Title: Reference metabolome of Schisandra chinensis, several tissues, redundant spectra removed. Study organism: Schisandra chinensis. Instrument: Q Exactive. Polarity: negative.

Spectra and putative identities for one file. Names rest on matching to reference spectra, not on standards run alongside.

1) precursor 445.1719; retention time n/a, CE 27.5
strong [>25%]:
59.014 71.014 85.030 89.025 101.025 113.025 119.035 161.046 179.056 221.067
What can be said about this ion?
C20H29O11-; most likely C20H30O11 as [M-H]-. No structure assigned. Class: Organooxygen compounds. (p = 0.99).
Peak formulas, by exact mass: 59.014 C2H3O2-; 71.014 C3H3O2-; 85.030 C4H5O2-; 89.025 C3H5O3-; 101.025 C4H5O3-; 113.025 C5H5O3-; 119.035 C4H7O4-; 161.046 C6H9O5-; 179.056 C6H11O6-; 221.067 C8H13O7-

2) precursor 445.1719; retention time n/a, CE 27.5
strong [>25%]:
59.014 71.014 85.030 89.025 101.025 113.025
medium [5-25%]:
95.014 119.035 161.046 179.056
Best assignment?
C20H29O11-; most likely C20H30O11 as [M-H]-. No structure assigned. (p = 0.99).
Peak formulas, by exact mass: 59.014 C2H3O2-; 71.014 C3H3O2-; 85.030 C4H5O2-; 89.025 C3H5O3-; 95.014 C5H3O2-; 101.025 C4H5O3-; 113.025 C5H5O3-; 119.035 C4H7O4-; 161.046 C6H9O5-; 179.056 C6H11O6-

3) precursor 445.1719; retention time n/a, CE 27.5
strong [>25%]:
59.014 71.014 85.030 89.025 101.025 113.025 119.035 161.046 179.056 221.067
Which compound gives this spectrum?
C20H29O11-; most likely C20H30O11 as [M-H]-. No structure assigned. (p = 0.99).
Peak formulas, by exact mass: 59.014 C2H3O2-; 71.014 C3H3O2-; 85.030 C4H5O2-; 89.025 C3H5O3-; 101.025 C4H5O3-; 113.025 C5H5O3-; 119.035 C4H7O4-; 161.046 C6H9O5-; 179.056 C6H11O6-; 221.067 C8H13O7-

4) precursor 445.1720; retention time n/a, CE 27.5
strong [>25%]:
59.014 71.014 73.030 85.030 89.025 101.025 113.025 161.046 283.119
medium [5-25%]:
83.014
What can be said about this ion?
Composition C20H29O11-; not identified further. (p = 1.00).
Peak formulas, by exact mass: 59.014 C2H3O2-; 71.014 C3H3O2-; 73.030 C3H5O2-; 83.014 C4H3O2-; 85.030 C4H5O2-; 89.025 C3H5O3-; 101.025 C4H5O3-; 113.025 C5H5O3-; 161.046 C6H9O5-; 283.119 C14H19O6-

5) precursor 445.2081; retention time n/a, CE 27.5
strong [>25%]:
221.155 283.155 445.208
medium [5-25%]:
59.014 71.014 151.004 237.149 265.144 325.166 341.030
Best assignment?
C21H33O10-; most likely C21H34O10 as [M-H]-. No structure assigned. (p = 0.96).
Peak formulas, by exact mass: 59.014 C2H3O2-; 71.014 C3H3O2-; 221.155 C14H21O2-; 237.149 C14H21O3-; 265.144 C15H21O4-; 283.155 C15H23O5-; 325.166 C17H25O6-; 445.208 C21H33O10- precursor

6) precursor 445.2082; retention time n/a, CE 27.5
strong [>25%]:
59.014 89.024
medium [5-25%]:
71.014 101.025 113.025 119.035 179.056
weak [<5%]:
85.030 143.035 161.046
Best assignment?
C21H33O10-; most likely C21H34O10 as [M-H]-. No structure assigned. (p = 0.73).
Possible structures (probability): CC(C=CC1(O)C(C)(C)CC(OC2OC(CO)C(O)C(O)C2O)CC1(C)O)=CC(=O)O as [M-H]-: 5%; CC(=O)C=CC=C1C(C)(C)CC(OC2OC(CO)C(O)C(O)C2O)CC1(C)O as [M+HCOO]-: 4%; CC(=CCC(COC1OC(CO)C(O)C(O)C1O)C(C)C(=O)O)CC1CC(C)C(=O)O1 as [M-H]-: 3%; other: 88%
Peak formulas, by exact mass: 59.014 C2H3O2-; 71.014 C3H3O2-; 89.024 C3H5O3-; 101.025 C4H5O3-; 113.025 C5H5O3-; 119.035 C4H7O4-; 161.046 C6H9O5-; 179.056 C6H11O6-

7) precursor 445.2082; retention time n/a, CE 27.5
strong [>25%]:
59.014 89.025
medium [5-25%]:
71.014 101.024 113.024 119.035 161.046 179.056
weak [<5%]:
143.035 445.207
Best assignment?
C21H33O10-; most likely C21H34O10 as [M-H]-. No structure assigned. Class: Prenol lipids. (p = 0.73).
Possible structures (probability): CC(C=CC1(O)C(C)(C)CC(OC2OC(CO)C(O)C(O)C2O)CC1(C)O)=CC(=O)O as [M-H]-: 5%; CC(=O)C=CC=C1C(C)(C)CC(OC2OC(CO)C(O)C(O)C2O)CC1(C)O as [M+HCOO]-: 4%; CC(=CCC(COC1OC(CO)C(O)C(O)C1O)C(C)C(=O)O)CC1CC(C)C(=O)O1 as [M-H]-: 3%; other: 88%
Peak formulas, by exact mass: 59.014 C2H3O2-; 71.014 C3H3O2-; 89.025 C3H5O3-; 101.024 C4H5O3-; 113.024 C5H5O3-; 119.035 C4H7O4-; 161.046 C6H9O5-; 179.056 C6H11O6-; 445.207 C21H33O10- precursor

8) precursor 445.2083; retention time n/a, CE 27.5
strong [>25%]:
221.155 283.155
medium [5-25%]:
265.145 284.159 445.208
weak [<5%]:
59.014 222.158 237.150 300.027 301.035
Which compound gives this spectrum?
C21H33O10-; most likely C21H34O10 as [M-H]-. No structure assigned. (p = 0.99).
Peak formulas, by exact mass: 221.155 C14H21O2-; 265.145 C15H21O4-; 283.155 C15H23O5-; 445.208 C21H33O10- precursor

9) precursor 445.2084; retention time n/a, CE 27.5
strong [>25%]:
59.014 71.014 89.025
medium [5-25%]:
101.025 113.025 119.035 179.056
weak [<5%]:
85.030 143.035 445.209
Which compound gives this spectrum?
C21H33O10-; most likely C21H34O10 as [M-H]-. No structure assigned. (p = 0.73).
Possible structures (probability): CC(C=CC1(O)C(C)(C)CC(OC2OC(CO)C(O)C(O)C2O)CC1(C)O)=CC(=O)O as [M-H]-: 5%; CC(=O)C=CC=C1C(C)(C)CC(OC2OC(CO)C(O)C(O)C2O)CC1(C)O as [M+HCOO]-: 4%; CC(=CCC(COC1OC(CO)C(O)C(O)C1O)C(C)C(=O)O)CC1CC(C)C(=O)O1 as [M-H]-: 3%; other: 88%
Peak formulas, by exact mass: 59.014 C2H3O2-; 71.014 C3H3O2-; 89.025 C3H5O3-; 101.025 C4H5O3-; 113.025 C5H5O3-; 119.035 C4H7O4-; 179.056 C6H11O6-; 445.209 C21H33O10- precursor

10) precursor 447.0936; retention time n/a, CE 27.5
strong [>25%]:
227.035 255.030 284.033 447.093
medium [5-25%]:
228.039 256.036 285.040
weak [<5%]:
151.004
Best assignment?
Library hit: Kaempferol-3-O-glucoside; C21H20O11; [M-H]-; Oc1cc(O)c2c(=O)c(OC3OC(CO)C(O)C(O)C3O)c(-c3ccc(O)cc3)oc2c1. Isomers are not excluded.
Peak formulas, by exact mass: 227.035 C13H7O4-; 284.033 C15H8O6-•; 447.093 C21H19O11- precursor

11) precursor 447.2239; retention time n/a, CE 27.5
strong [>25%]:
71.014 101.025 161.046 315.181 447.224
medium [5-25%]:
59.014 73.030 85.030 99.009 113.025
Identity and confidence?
C21H35O10-; most likely C21H36O10 as [M-H]-. No structure assigned. (p = 0.99).
Peak formulas, by exact mass: 59.014 C2H3O2-; 71.014 C3H3O2-; 73.030 C3H5O2-; 85.030 C4H5O2-; 99.009 C4H3O3-; 101.025 C4H5O3-; 113.025 C5H5O3-; 161.046 C6H9O5-; 315.181 C16H27O6-; 447.224 C21H35O10- precursor

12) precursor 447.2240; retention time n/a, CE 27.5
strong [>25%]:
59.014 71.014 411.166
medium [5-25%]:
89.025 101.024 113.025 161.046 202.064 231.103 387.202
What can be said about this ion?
Composition C21H35O10-; not identified further. Class: Prenol lipids. (p = 1.00).
Peak formulas, by exact mass: 59.014 C2H3O2-; 71.014 C3H3O2-; 89.025 C3H5O3-; 101.024 C4H5O3-; 113.025 C5H5O3-; 161.046 C6H9O5-; 202.064 C12H10O3-•; 231.103 C14H15O3-; 387.202 C19H31O8- loss of C2H4O2
